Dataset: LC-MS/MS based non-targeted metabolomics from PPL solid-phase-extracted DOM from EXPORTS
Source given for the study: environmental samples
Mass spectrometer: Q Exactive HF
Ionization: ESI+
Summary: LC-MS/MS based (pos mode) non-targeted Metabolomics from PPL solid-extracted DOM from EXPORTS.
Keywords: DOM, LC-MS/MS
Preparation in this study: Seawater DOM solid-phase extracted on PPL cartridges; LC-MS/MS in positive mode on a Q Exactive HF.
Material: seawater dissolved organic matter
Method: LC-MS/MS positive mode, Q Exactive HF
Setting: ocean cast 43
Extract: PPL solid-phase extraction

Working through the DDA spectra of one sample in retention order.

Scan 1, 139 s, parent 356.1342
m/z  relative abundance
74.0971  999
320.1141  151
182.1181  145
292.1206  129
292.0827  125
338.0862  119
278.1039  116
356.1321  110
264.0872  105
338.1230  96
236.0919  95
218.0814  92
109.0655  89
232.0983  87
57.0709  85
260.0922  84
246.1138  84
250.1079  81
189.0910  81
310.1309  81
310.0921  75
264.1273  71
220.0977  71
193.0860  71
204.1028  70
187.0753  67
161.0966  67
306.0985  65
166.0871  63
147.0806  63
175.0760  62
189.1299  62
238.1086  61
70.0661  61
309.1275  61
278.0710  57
C16H22NO8+; most likely C16H21NO8 as [M+H]+. No structure assigned.
Peak assignments: m/z 356.1321 C16H22NO8+ (precursor); m/z 320.1141 C16H18NO6+ loss of 2 H2O; m/z 306.0985 C15H16NO6+ loss of CH6O2; m/z 292.0827 C14H14NO6+ loss of C2H8O2; m/z 278.1039 C14H16NO5+ loss of C2H6O3; m/z 264.0872 C13H14NO5+ loss of C3H8O3; m/z 260.0922 C14H14NO4+ loss of C2H8O4; m/z 250.1079 C13H16NO4+ loss of C3H6O4; m/z 246.1138 C14H16NO3+ loss of C2H6O5; m/z 238.1086 C12H16NO4+ loss of C4H6O4; m/z 236.0919 C12H14NO4+ loss of C4H8O4; m/z 232.0983 C13H14NO3+ loss of C3H8O5; m/z 220.0977 C12H14NO3+ loss of C4H8O5; m/z 218.0814 C12H12NO3+ loss of C4H10O5; m/z 204.1028 C12H14NO2+ loss of C4H8O6; m/z 193.0860 C11H13O3+ loss of C5H9NO5; m/z 189.0910 C12H13O2+ loss of C4H9NO6; m/z 187.0753 C12H11O2+ loss of C4H11NO6; m/z 182.1181 C10H16NO2+ loss of C6H6O6; m/z 175.0760 C11H11O2+ loss of C5H11NO6; m/z 166.0871 C9H12NO2+ loss of C7H10O6; m/z 161.0966 C11H13O+ loss of C5H9NO7; m/z 147.0806 C10H11O+; m/z 109.0655 C7H9O+; m/z 74.0971 C4H12N+; m/z 70.0661 C4H8N+; m/z 57.0709 C4H9+

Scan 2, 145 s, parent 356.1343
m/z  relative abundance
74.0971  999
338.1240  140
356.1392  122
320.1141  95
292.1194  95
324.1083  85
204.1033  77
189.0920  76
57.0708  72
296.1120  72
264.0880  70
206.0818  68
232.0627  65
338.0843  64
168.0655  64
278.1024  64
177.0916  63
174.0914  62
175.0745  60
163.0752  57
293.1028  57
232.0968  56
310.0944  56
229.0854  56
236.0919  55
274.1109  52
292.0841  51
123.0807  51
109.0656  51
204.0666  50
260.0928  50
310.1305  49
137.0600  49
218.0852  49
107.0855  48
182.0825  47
Ion formula C16H22NO8+; adduct and structure open.
Peak assignments: m/z 356.1392 C16H22NO8+ (precursor); m/z 338.1240 C16H20NO7+ loss of H2O; m/z 324.1083 C15H18NO7+ loss of CH4O; m/z 320.1141 C16H18NO6+ loss of 2 H2O; m/z 310.1305 C15H20NO6+ loss of CH2O2; m/z 293.1028 C15H17O6+ loss of CH5NO2; m/z 292.1194 C15H18NO5+ loss of CH2O2 + H2O; m/z 278.1024 C14H16NO5+ loss of C2H6O3; m/z 264.0880 C13H14NO5+ loss of C3H8O3; m/z 260.0928 C14H14NO4+ loss of C2H8O4; m/z 236.0919 C12H14NO4+ loss of C4H8O4; m/z 232.0968 C13H14NO3+ loss of C3H8O5; m/z 206.0818 C11H12NO3+ loss of C5H10O5; m/z 204.1033 C12H14NO2+ loss of C4H8O6; m/z 204.0666 C11H10NO3+ loss of C5H12O5; m/z 189.0920 C12H13O2+ loss of C4H9NO6; m/z 182.0825 C9H12NO3+ loss of C7H10O5; m/z 177.0916 C11H13O2+ loss of C5H9NO6; m/z 174.0914 C11H12NO+ loss of C5H10O7; m/z 168.0655 C8H10NO3+ loss of C8H12O5; m/z 163.0752 C10H11O2+ loss of C6H11NO6; m/z 137.0600 C8H9O2+; m/z 123.0807 C8H11O+; m/z 109.0656 C7H9O+; m/z 107.0855 C8H11+; m/z 74.0971 C4H12N+; m/z 57.0708 C4H9+

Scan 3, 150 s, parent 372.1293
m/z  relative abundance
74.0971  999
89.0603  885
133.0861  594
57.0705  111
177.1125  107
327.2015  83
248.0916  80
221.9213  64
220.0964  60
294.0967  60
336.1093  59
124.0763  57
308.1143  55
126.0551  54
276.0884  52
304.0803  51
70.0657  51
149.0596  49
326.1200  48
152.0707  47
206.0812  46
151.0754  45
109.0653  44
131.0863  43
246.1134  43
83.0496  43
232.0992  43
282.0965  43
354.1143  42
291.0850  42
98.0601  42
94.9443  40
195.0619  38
C16H22NO9+; most likely C16H21NO9 as [M+H]+. No structure assigned.
Peak assignments: m/z 336.1093 C16H18NO7+ loss of 2 H2O; m/z 308.1143 C15H18NO6+ loss of CH2O2 + H2O; m/z 276.0884 C14H14NO5+ loss of C2H8O4; m/z 246.1134 C14H16NO3+ loss of C2H6O6; m/z 206.0812 C11H12NO3+ loss of C5H10O6; m/z 177.1125 C8H17O4+ loss of C8H5NO5; m/z 152.0707 C8H10NO2+; m/z 151.0754 C9H11O2+; m/z 149.0596 C9H9O2+; m/z 133.0861 C6H13O3+; m/z 131.0863 C10H11+; m/z 126.0551 C6H8NO2+; m/z 124.0763 C7H10NO+; m/z 109.0653 C7H9O+; m/z 98.0601 C5H8NO+; m/z 89.0603 C4H9O2+; m/z 83.0496 C5H7O+; m/z 74.0971 C4H12N+; m/z 70.0657 C4H8N+; m/z 57.0705 C4H9+

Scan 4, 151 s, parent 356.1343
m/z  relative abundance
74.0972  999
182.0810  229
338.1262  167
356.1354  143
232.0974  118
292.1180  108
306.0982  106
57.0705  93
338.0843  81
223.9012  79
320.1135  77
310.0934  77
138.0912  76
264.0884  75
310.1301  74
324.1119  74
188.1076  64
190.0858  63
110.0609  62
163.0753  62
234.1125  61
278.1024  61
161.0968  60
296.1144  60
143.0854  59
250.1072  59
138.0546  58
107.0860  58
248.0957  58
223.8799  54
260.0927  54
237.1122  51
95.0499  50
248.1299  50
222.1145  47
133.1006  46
C16H22NO8+; most likely C16H21NO8 as [M+H]+. No structure assigned.
Peak assignments: m/z 356.1354 C16H22NO8+ (precursor); m/z 320.1135 C16H18NO6+ loss of 2 H2O; m/z 310.1301 C15H20NO6+ loss of CH2O2; m/z 310.0934 C14H16NO7+ loss of C2H6O; m/z 306.0982 C15H16NO6+ loss of CH6O2; m/z 296.1144 C14H18NO6+ loss of C2H4O2; m/z 278.1024 C14H16NO5+ loss of C2H6O3; m/z 264.0884 C13H14NO5+ loss of C3H8O3; m/z 260.0927 C14H14NO4+ loss of C2H8O4; m/z 248.1299 C14H18NO3+ loss of C2H4O5; m/z 237.1122 C13H17O4+ loss of C3H5NO4; m/z 234.1125 C13H16NO3+ loss of C3H6O5; m/z 232.0974 C13H14NO3+ loss of C3H8O5; m/z 188.1076 C12H14NO+ loss of C4H8O7; m/z 182.0810 C9H12NO3+ loss of C7H10O5; m/z 163.0753 C10H11O2+ loss of C6H11NO6; m/z 161.0968 C11H13O+ loss of C5H9NO7; m/z 143.0854 C11H11+; m/z 138.0912 C8H12NO+; m/z 138.0546 C7H8NO2+; m/z 110.0609 C6H8NO+; m/z 107.0860 C8H11+; m/z 95.0499 C6H7O+; m/z 74.0972 C4H12N+; m/z 57.0705 C4H9+

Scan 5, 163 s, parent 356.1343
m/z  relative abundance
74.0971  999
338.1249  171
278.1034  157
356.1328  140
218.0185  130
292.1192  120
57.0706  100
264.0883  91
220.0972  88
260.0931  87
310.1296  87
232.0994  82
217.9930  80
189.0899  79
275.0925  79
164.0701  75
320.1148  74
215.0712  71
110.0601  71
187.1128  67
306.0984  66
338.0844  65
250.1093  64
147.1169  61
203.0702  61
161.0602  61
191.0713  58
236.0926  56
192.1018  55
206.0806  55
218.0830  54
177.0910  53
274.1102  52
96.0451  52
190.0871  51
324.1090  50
C16H22NO8+; most likely C16H21NO8 as [M+H]+. No structure assigned.
Peak assignments: m/z 356.1328 C16H22NO8+ (precursor); m/z 338.1249 C16H20NO7+ loss of H2O; m/z 324.1090 C15H18NO7+ loss of CH4O; m/z 320.1148 C16H18NO6+ loss of 2 H2O; m/z 310.1296 C15H20NO6+ loss of CH2O2; m/z 306.0984 C15H16NO6+ loss of CH6O2; m/z 292.1192 C15H18NO5+ loss of CH2O2 + H2O; m/z 278.1034 C14H16NO5+ loss of C2H6O3; m/z 275.0925 C15H15O5+ loss of CH7NO3; m/z 264.0883 C13H14NO5+ loss of C3H8O3; m/z 260.0931 C14H14NO4+ loss of C2H8O4; m/z 250.1093 C13H16NO4+ loss of C3H6O4; m/z 236.0926 C12H14NO4+ loss of C4H8O4; m/z 220.0972 C12H14NO3+ loss of C4H8O5; m/z 218.0830 C12H12NO3+ loss of C4H10O5; m/z 217.9930 C6H4NO8+ loss of C10H18; m/z 215.0712 C13H11O3+ loss of C3H11NO5; m/z 203.0702 C12H11O3+ loss of C4H11NO5; m/z 192.1018 C11H14NO2+ loss of C5H8O6; m/z 191.0713 C11H11O3+ loss of C5H11NO5; m/z 190.0871 C11H12NO2+ loss of C5H10O6; m/z 187.1128 C13H15O+ loss of C3H7NO7; m/z 177.0910 C11H13O2+ loss of C5H9NO6; m/z 161.0602 C10H9O2+ loss of C6H13NO6; m/z 147.1169 C11H15+; m/z 110.0601 C6H8NO+; m/z 96.0451 C5H6NO+; m/z 74.0971 C4H12N+; m/z 57.0706 C4H9+

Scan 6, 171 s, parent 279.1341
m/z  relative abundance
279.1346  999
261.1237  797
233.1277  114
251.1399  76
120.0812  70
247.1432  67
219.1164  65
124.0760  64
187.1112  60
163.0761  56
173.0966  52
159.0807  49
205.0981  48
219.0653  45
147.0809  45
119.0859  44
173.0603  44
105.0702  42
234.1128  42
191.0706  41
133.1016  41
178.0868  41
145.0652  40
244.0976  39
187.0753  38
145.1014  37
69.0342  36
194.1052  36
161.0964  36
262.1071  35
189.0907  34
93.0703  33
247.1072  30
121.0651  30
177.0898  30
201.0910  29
Ion formula probably C14H19N2O4+.
Peak assignments: m/z 279.1346 C14H19N2O4+ (precursor); m/z 261.1237 C14H17N2O3+ loss of H2O; m/z 251.1399 C13H19N2O3+ loss of CO; m/z 244.0976 C14H14NO3+ loss of H2O + NH3; m/z 234.1128 C13H16NO3+ loss of CH3NO; m/z 219.0653 C12H11O4+ loss of C2H8N2; m/z 205.0981 C11H13N2O2+ loss of C3H6O2; m/z 191.0706 C11H11O3+ loss of C3H8N2O; m/z 187.0753 C12H11O2+ loss of C2H8N2O2; m/z 178.0868 C10H12NO2+ loss of C4H7NO2; m/z 173.0966 C12H13O+ loss of C2H6N2O3; m/z 173.0603 C11H9O2+ loss of C3H10N2O2; m/z 163.0761 C10H11O2+ loss of C4H8N2O2; m/z 161.0964 C11H13O+ loss of C3H6N2O3; m/z 159.0807 C11H11O+ loss of C3H8N2O3; m/z 147.0809 C10H11O+ loss of C4H8N2O3; m/z 145.1014 C11H13+ loss of C3H6N2O4; m/z 145.0652 C10H9O+ loss of C4H10N2O3; m/z 133.1016 C10H13+ loss of C4H6N2O4; m/z 124.0760 C7H10NO+ loss of C7H9NO3; m/z 120.0812 C8H10N+ loss of C6H9NO4; m/z 119.0859 C9H11+ loss of C5H8N2O4; m/z 105.0702 C8H9+ loss of C6H10N2O4; m/z 93.0703 C7H9+ loss of C7H10N2O4; m/z 69.0342 C4H5O+

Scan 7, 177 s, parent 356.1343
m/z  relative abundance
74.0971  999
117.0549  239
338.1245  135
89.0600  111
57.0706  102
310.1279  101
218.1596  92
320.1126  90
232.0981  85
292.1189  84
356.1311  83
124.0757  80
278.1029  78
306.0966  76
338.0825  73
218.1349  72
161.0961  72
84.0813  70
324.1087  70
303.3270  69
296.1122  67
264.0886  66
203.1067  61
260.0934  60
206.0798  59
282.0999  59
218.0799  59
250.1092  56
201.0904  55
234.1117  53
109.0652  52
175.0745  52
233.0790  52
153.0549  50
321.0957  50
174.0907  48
C16H22NO8+; most likely C16H21NO8 as [M+H]+. No structure assigned.
Peak assignments: m/z 356.1311 C16H22NO8+ (precursor); m/z 338.1245 C16H20NO7+ loss of H2O; m/z 324.1087 C15H18NO7+ loss of CH4O; m/z 292.1189 C15H18NO5+ loss of CH2O2 + H2O; m/z 278.1029 C14H16NO5+ loss of C2H6O3; m/z 264.0886 C13H14NO5+ loss of C3H8O3; m/z 260.0934 C14H14NO4+ loss of C2H8O4; m/z 250.1092 C13H16NO4+ loss of C3H6O4; m/z 232.0981 C13H14NO3+ loss of C3H8O5; m/z 203.1067 C13H15O2+ loss of C3H7NO6; m/z 161.0961 C11H13O+ loss of C5H9NO7; m/z 153.0549 C8H9O3+; m/z 124.0757 C7H10NO+; m/z 117.0549 C5H9O3+; m/z 109.0652 C7H9O+; m/z 89.0600 C4H9O2+; m/z 84.0813 C5H10N+; m/z 74.0971 C4H12N+; m/z 57.0706 C4H9+

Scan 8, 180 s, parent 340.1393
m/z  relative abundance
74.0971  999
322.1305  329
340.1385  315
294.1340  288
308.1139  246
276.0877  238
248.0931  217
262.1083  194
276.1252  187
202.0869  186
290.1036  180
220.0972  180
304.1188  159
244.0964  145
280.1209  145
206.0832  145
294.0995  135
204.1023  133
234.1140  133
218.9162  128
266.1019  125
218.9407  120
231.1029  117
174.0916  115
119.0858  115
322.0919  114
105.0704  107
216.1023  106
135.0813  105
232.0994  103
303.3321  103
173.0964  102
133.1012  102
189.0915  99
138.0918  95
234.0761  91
C16H22NO7+; most likely C16H21NO7 as [M+H]+. No structure assigned.
Peak assignments: m/z 340.1385 C16H22NO7+ (precursor); m/z 322.1305 C16H20NO6+ loss of H2O; m/z 308.1139 C15H18NO6+ loss of CH4O; m/z 304.1188 C16H18NO5+ loss of 2 H2O; m/z 294.1340 C15H20NO5+ loss of CH2O2; m/z 290.1036 C15H16NO5+ loss of CH6O2; m/z 276.0877 C14H14NO5+ loss of C2H8O2; m/z 262.1083 C14H16NO4+ loss of C2H6O3; m/z 248.0931 C13H14NO4+ loss of C3H8O3; m/z 234.1140 C13H16NO3+ loss of C3H6O4; m/z 234.0761 C12H12NO4+ loss of C4H10O3; m/z 231.1029 C14H15O3+ loss of C2H7NO4; m/z 220.0972 C12H14NO3+ loss of C4H8O4; m/z 216.1023 C13H14NO2+ loss of C3H8O5; m/z 204.1023 C12H14NO2+ loss of C4H8O5; m/z 202.0869 C12H12NO2+ loss of C4H10O5; m/z 189.0915 C12H13O2+ loss of C4H9NO5; m/z 174.0916 C11H12NO+ loss of C5H10O6; m/z 173.0964 C12H13O+ loss of C4H9NO6; m/z 138.0918 C8H12NO+; m/z 135.0813 C9H11O+; m/z 133.1012 C10H13+; m/z 119.0858 C9H11+; m/z 105.0704 C8H9+; m/z 74.0971 C4H12N+

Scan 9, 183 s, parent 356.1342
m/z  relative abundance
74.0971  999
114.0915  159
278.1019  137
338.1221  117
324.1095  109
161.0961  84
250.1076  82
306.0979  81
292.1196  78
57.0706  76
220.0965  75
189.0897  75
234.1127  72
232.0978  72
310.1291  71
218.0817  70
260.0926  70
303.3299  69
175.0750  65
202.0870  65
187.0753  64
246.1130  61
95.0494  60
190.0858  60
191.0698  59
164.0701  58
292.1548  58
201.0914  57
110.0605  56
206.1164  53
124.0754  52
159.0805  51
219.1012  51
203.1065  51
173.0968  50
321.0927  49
C16H22NO8+; most likely C16H21NO8 as [M+H]+. No structure assigned.
Peak assignments: m/z 324.1095 C15H18NO7+ loss of CH4O; m/z 310.1291 C15H20NO6+ loss of CH2O2; m/z 306.0979 C15H16NO6+ loss of CH6O2; m/z 292.1196 C15H18NO5+ loss of CH2O2 + H2O; m/z 260.0926 C14H14NO4+ loss of C2H8O4; m/z 250.1076 C13H16NO4+ loss of C3H6O4; m/z 246.1130 C14H16NO3+ loss of C2H6O5; m/z 234.1127 C13H16NO3+ loss of C3H6O5; m/z 232.0978 C13H14NO3+ loss of C3H8O5; m/z 218.0817 C12H12NO3+ loss of C4H10O5; m/z 203.1065 C13H15O2+ loss of C3H7NO6; m/z 202.0870 C12H12NO2+ loss of C4H10O6; m/z 201.0914 C13H13O2+ loss of C3H9NO6; m/z 187.0753 C12H11O2+ loss of C4H11NO6; m/z 173.0968 C12H13O+ loss of C4H9NO7; m/z 161.0961 C11H13O+ loss of C5H9NO7; m/z 159.0805 C11H11O+ loss of C5H11NO7; m/z 124.0754 C7H10NO+; m/z 114.0915 C6H12NO+; m/z 110.0605 C6H8NO+; m/z 95.0494 C6H7O+; m/z 74.0971 C4H12N+; m/z 57.0706 C4H9+

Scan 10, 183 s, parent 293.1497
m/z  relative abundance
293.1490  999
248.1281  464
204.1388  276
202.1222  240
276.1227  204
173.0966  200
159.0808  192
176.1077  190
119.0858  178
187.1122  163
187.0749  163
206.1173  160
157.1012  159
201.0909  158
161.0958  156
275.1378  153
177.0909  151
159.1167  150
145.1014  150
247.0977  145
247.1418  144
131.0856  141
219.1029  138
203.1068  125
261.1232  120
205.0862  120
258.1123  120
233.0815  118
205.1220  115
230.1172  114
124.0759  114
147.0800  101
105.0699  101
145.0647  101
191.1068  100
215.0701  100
Ion formula C15H21N2O4+; adduct and structure open.
Peak assignments: m/z 293.1490 C15H21N2O4+ (precursor); m/z 248.1281 C14H18NO3+ loss of CH3NO; m/z 247.0977 C14H15O4+ loss of CH6N2; m/z 233.0815 C13H13O4+ loss of C2H8N2; m/z 219.1029 C13H15O3+ loss of C2H6N2O; m/z 205.0862 C12H13O3+ loss of C3H8N2O; m/z 204.1388 C13H18NO+ loss of C2H3NO3; m/z 203.1068 C13H15O2+ loss of C2H6N2O2; m/z 201.0909 C13H13O2+ loss of C2H8N2O2; m/z 191.1068 C12H15O2+ loss of C3H6N2O2; m/z 187.1122 C13H15O+ loss of C2H6N2O3; m/z 177.0909 C11H13O2+ loss of C4H8N2O2; m/z 176.1077 C11H14NO+ loss of C4H7NO3; m/z 173.0966 C12H13O+ loss of C3H8N2O3; m/z 161.0958 C11H13O+ loss of C4H8N2O3; m/z 159.1167 C12H15+ loss of C3H6N2O4; m/z 159.0808 C11H11O+ loss of C4H10N2O3; m/z 157.1012 C12H13+ loss of C3H8N2O4; m/z 147.0800 C10H11O+ loss of C5H10N2O3; m/z 145.1014 C11H13+ loss of C4H8N2O4; m/z 145.0647 C10H9O+ loss of C5H12N2O3; m/z 131.0856 C10H11+ loss of C5H10N2O4; m/z 124.0759 C7H10NO+ loss of C8H11NO3; m/z 119.0858 C9H11+ loss of C6H10N2O4; m/z 105.0699 C8H9+ loss of C7H12N2O4
Chance of each structure for C15H20N2O4 [M+H]+: Bripiodionen, CC(C)C1OC(=C2C(=O)C(CC(N)=O)N=C2O)C=CC1C, p=0.16; Epiderstatin, CC1CC(C)C(O)=NC1=CC(=O)CC1CC(=O)N=C(O)C1, p=0.13; CC1CC(C)C(O)=C(C(=N)CC2CC(=O)NC(=O)C2)C1=O, p=0.04; not listed, p=0.67

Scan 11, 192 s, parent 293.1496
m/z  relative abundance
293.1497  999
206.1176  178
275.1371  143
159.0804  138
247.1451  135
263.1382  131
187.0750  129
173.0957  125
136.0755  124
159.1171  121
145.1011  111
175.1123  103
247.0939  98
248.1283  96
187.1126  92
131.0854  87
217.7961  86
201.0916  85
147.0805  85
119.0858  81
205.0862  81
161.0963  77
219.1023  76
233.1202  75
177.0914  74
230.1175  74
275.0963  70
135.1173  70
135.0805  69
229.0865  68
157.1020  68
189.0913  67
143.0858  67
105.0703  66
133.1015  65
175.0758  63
Ion formula C15H21N2O4+; adduct and structure open.
Peak assignments: m/z 293.1497 C15H21N2O4+ (precursor); m/z 248.1283 C14H18NO3+ loss of CH3NO; m/z 247.1451 C14H19N2O2+ loss of CH2O2; m/z 230.1175 C14H16NO2+ loss of CH5NO2; m/z 229.0865 C14H13O3+ loss of CH8N2O; m/z 219.1023 C13H15O3+ loss of C2H6N2O; m/z 206.1176 C12H16NO2+ loss of C3H5NO2; m/z 205.0862 C12H13O3+ loss of C3H8N2O; m/z 201.0916 C13H13O2+ loss of C2H8N2O2; m/z 189.0913 C12H13O2+ loss of C3H8N2O2; m/z 187.1126 C13H15O+ loss of C2H6N2O3; m/z 177.0914 C11H13O2+ loss of C4H8N2O2; m/z 175.1123 C12H15O+ loss of C3H6N2O3; m/z 175.0758 C11H11O2+ loss of C4H10N2O2; m/z 173.0957 C12H13O+ loss of C3H8N2O3; m/z 161.0963 C11H13O+ loss of C4H8N2O3; m/z 159.1171 C12H15+ loss of C3H6N2O4; m/z 159.0804 C11H11O+ loss of C4H10N2O3; m/z 157.1020 C12H13+ loss of C3H8N2O4; m/z 147.0805 C10H11O+ loss of C5H10N2O3; m/z 145.1011 C11H13+ loss of C4H8N2O4; m/z 143.0858 C11H11+ loss of C4H10N2O4; m/z 136.0755 C8H10NO+ loss of C7H11NO3; m/z 135.1173 C10H15+ loss of C5H6N2O4; m/z 135.0805 C9H11O+ loss of C6H10N2O3; m/z 133.1015 C10H13+ loss of C5H8N2O4; m/z 131.0854 C10H11+ loss of C5H10N2O4; m/z 119.0858 C9H11+ loss of C6H10N2O4; m/z 105.0703 C8H9+ loss of C7H12N2O4

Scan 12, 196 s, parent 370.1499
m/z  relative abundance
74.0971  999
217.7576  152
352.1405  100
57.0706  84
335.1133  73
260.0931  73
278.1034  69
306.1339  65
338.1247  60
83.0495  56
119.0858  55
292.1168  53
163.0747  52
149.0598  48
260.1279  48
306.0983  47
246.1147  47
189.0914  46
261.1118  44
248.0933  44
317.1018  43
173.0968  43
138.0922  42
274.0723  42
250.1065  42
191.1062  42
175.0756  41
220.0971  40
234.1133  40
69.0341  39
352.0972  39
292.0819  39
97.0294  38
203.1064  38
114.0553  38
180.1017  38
Ion formula C17H24NO8+; adduct and structure open.
Peak assignments: m/z 352.1405 C17H22NO7+ loss of H2O; m/z 338.1247 C16H20NO7+ loss of CH4O; m/z 335.1133 C17H19O7+ loss of H2O + NH3; m/z 306.1339 C16H20NO5+ loss of CH2O2 + H2O; m/z 306.0983 C15H16NO6+ loss of C2H8O2; m/z 278.1034 C14H16NO5+ loss of C3H8O3; m/z 274.0723 C14H12NO5+ loss of C3H12O3; m/z 260.0931 C14H14NO4+ loss of C3H10O4; m/z 248.0933 C13H14NO4+ loss of C4H10O4; m/z 220.0971 C12H14NO3+ loss of C5H10O5; m/z 189.0914 C12H13O2+ loss of C5H11NO6; m/z 175.0756 C11H11O2+ loss of C6H13NO6; m/z 173.0968 C12H13O+ loss of C5H11NO7; m/z 149.0598 C9H9O2+; m/z 138.0922 C8H12NO+; m/z 119.0858 C9H11+; m/z 83.0495 C5H7O+; m/z 74.0971 C4H12N+; m/z 57.0706 C4H9+

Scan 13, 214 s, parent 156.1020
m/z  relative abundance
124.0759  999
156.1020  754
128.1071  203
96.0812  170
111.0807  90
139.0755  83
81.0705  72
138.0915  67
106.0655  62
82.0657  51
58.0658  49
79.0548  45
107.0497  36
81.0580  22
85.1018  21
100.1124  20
C8H14NO2+; most likely C8H13NO2 as [M+H]+. No structure assigned.
Peak assignments: m/z 156.1020 C8H14NO2+ (precursor); m/z 139.0755 C8H11O2+ loss of NH3; m/z 138.0915 C8H12NO+ loss of H2O; m/z 128.1071 C7H14NO+ loss of CO; m/z 124.0759 C7H10NO+ loss of CH4O; m/z 111.0807 C7H11O+ loss of CH3NO; m/z 106.0655 C7H8N+ loss of CH6O2; m/z 96.0812 C6H10N+ loss of C2H4O2; m/z 82.0657 C5H8N+ loss of C3H6O2; m/z 81.0705 C6H9+ loss of C2H5NO2; m/z 79.0548 C6H7+ loss of C2H7NO2; m/z 58.0658 C3H8N+ loss of C5H6O2

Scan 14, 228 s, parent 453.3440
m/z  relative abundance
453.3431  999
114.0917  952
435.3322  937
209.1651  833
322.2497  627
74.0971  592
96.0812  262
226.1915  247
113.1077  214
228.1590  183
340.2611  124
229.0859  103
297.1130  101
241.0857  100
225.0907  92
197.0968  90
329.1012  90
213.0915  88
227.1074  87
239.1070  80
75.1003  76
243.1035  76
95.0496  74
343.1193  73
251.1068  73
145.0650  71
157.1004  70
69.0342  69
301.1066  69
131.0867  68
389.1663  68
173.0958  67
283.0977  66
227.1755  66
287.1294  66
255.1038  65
Ion formula C24H45N4O4+; adduct and structure open.
Peak assignments: m/z 453.3431 C24H45N4O4+ (precursor); m/z 340.2611 C18H34N3O3+ loss of C6H11NO; m/z 322.2497 C18H32N3O2+ loss of C6H13NO2; m/z 243.1035 C15H15O3+; m/z 239.1070 C16H15O2+; m/z 229.0859 C14H13O3+; m/z 227.1755 C12H23N2O2+; m/z 227.1074 C15H15O2+; m/z 226.1915 C12H24N3O+; m/z 213.0915 C14H13O2+; m/z 209.1651 C12H21N2O+; m/z 197.0968 C14H13O+; m/z 145.0650 C10H9O+; m/z 131.0867 C10H11+; m/z 114.0917 C6H12NO+; m/z 113.1077 C6H13N2+; m/z 96.0812 C6H10N+; m/z 95.0496 C6H7O+; m/z 74.0971 C4H12N+; m/z 69.0342 C4H5O+

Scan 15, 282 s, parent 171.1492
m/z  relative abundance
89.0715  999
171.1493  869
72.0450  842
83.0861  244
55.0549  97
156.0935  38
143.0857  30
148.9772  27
C9H19N2O+; most likely C9H18N2O as [M+H]+. No structure assigned.
Peak assignments: m/z 171.1493 C9H19N2O+ (precursor); m/z 89.0715 C3H9N2O+ loss of C6H10; m/z 83.0861 C6H11+ loss of C3H8N2O; m/z 72.0450 C3H6NO+ loss of C6H13N; m/z 55.0549 C4H7+ loss of C5H12N2O
Chance of each structure for C9H18N2O [M+H]+: 3-Cyclohexyl-1,1-dimethylurea, CN(C)C(=O)NC1CCCCC1, p=0.14; not listed, p=0.86

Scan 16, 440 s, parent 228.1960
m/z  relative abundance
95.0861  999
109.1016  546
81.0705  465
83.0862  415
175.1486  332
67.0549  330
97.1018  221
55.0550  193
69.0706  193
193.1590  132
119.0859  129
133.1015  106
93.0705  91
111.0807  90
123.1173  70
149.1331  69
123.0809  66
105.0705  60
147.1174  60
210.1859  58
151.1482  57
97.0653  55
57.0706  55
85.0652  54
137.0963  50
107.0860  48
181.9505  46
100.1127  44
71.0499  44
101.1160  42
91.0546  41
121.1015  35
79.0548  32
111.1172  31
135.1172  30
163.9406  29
Ion formula C13H26NO2+; adduct and structure open.
Peak assignments: m/z 210.1859 C13H24NO+ loss of H2O; m/z 193.1590 C13H21O+ loss of H2O + NH3; m/z 175.1486 C13H19+ loss of 2 H2O + NH3; m/z 151.1482 C11H19+ loss of C2H7NO2; m/z 149.1331 C11H17+ loss of C2H9NO2; m/z 147.1174 C11H15+ loss of C2H11NO2; m/z 133.1015 C10H13+ loss of C3H13NO2; m/z 123.1173 C9H15+ loss of C4H11NO2; m/z 123.0809 C8H11O+ loss of C5H15NO; m/z 119.0859 C9H11+ loss of C4H15NO2; m/z 111.0807 C7H11O+ loss of C6H15NO; m/z 109.1016 C8H13+ loss of C5H13NO2; m/z 107.0860 C8H11+ loss of C5H15NO2; m/z 105.0705 C8H9+ loss of C5H17NO2; m/z 100.1127 C6H14N+ loss of C7H12O2; m/z 97.1018 C7H13+ loss of C6H13NO2; m/z 97.0653 C6H9O+ loss of C7H17NO; m/z 95.0861 C7H11+ loss of C6H15NO2; m/z 93.0705 C7H9+ loss of C6H17NO2; m/z 91.0546 C7H7+ loss of C6H19NO2; m/z 85.0652 C5H9O+ loss of C8H17NO; m/z 83.0862 C6H11+ loss of C7H15NO2; m/z 81.0705 C6H9+ loss of C7H17NO2; m/z 71.0499 C4H7O+ loss of C9H19NO; m/z 69.0706 C5H9+ loss of C8H17NO2; m/z 67.0549 C5H7+ loss of C8H19NO2; m/z 57.0706 C4H9+ loss of C9H17NO2; m/z 55.0550 C4H7+ loss of C9H19NO2

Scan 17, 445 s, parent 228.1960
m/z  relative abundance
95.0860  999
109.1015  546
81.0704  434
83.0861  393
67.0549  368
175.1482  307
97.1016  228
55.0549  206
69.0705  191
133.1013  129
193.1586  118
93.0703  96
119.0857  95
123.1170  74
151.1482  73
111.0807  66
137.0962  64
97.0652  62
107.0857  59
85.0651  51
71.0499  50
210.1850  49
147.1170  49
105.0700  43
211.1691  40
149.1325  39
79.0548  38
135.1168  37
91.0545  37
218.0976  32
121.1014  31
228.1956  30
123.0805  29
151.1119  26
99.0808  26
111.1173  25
Ion formula C13H26NO2+; adduct and structure open.
Peak assignments: m/z 228.1956 C13H26NO2+ (precursor); m/z 211.1691 C13H23O2+ loss of NH3; m/z 210.1850 C13H24NO+ loss of H2O; m/z 193.1586 C13H21O+ loss of H2O + NH3; m/z 175.1482 C13H19+ loss of 2 H2O + NH3; m/z 151.1482 C11H19+ loss of C2H7NO2; m/z 147.1170 C11H15+ loss of C2H11NO2; m/z 133.1013 C10H13+ loss of C3H13NO2; m/z 123.1170 C9H15+ loss of C4H11NO2; m/z 119.0857 C9H11+ loss of C4H15NO2; m/z 111.0807 C7H11O+ loss of C6H15NO; m/z 109.1015 C8H13+ loss of C5H13NO2; m/z 107.0857 C8H11+ loss of C5H15NO2; m/z 105.0700 C8H9+ loss of C5H17NO2; m/z 97.1016 C7H13+ loss of C6H13NO2; m/z 97.0652 C6H9O+ loss of C7H17NO; m/z 95.0860 C7H11+ loss of C6H15NO2; m/z 93.0703 C7H9+ loss of C6H17NO2; m/z 85.0651 C5H9O+ loss of C8H17NO; m/z 83.0861 C6H11+ loss of C7H15NO2; m/z 81.0704 C6H9+ loss of C7H17NO2; m/z 71.0499 C4H7O+ loss of C9H19NO; m/z 69.0705 C5H9+ loss of C8H17NO2; m/z 67.0549 C5H7+ loss of C8H19NO2; m/z 55.0549 C4H7+ loss of C9H19NO2

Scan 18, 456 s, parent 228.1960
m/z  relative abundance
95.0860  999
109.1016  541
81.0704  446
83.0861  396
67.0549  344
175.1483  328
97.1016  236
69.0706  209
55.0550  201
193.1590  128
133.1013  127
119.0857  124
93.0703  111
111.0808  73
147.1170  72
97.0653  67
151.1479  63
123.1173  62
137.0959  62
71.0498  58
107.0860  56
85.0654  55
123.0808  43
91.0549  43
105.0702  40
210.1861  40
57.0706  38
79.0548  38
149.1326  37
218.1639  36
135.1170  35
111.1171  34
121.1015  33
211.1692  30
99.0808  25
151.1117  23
Ion formula C13H26NO2+; adduct and structure open.
Peak assignments: m/z 193.1590 C13H21O+ loss of H2O + NH3; m/z 175.1483 C13H19+ loss of 2 H2O + NH3; m/z 151.1479 C11H19+ loss of C2H7NO2; m/z 147.1170 C11H15+ loss of C2H11NO2; m/z 133.1013 C10H13+ loss of C3H13NO2; m/z 123.1173 C9H15+ loss of C4H11NO2; m/z 123.0808 C8H11O+ loss of C5H15NO; m/z 119.0857 C9H11+ loss of C4H15NO2; m/z 111.0808 C7H11O+ loss of C6H15NO; m/z 109.1016 C8H13+ loss of C5H13NO2; m/z 107.0860 C8H11+ loss of C5H15NO2; m/z 105.0702 C8H9+ loss of C5H17NO2; m/z 97.1016 C7H13+ loss of C6H13NO2; m/z 97.0653 C6H9O+ loss of C7H17NO; m/z 95.0860 C7H11+ loss of C6H15NO2; m/z 93.0703 C7H9+ loss of C6H17NO2; m/z 91.0549 C7H7+ loss of C6H19NO2; m/z 85.0654 C5H9O+ loss of C8H17NO; m/z 83.0861 C6H11+ loss of C7H15NO2; m/z 81.0704 C6H9+ loss of C7H17NO2; m/z 71.0498 C4H7O+ loss of C9H19NO; m/z 69.0706 C5H9+ loss of C8H17NO2; m/z 67.0549 C5H7+ loss of C8H19NO2; m/z 55.0550 C4H7+ loss of C9H19NO2
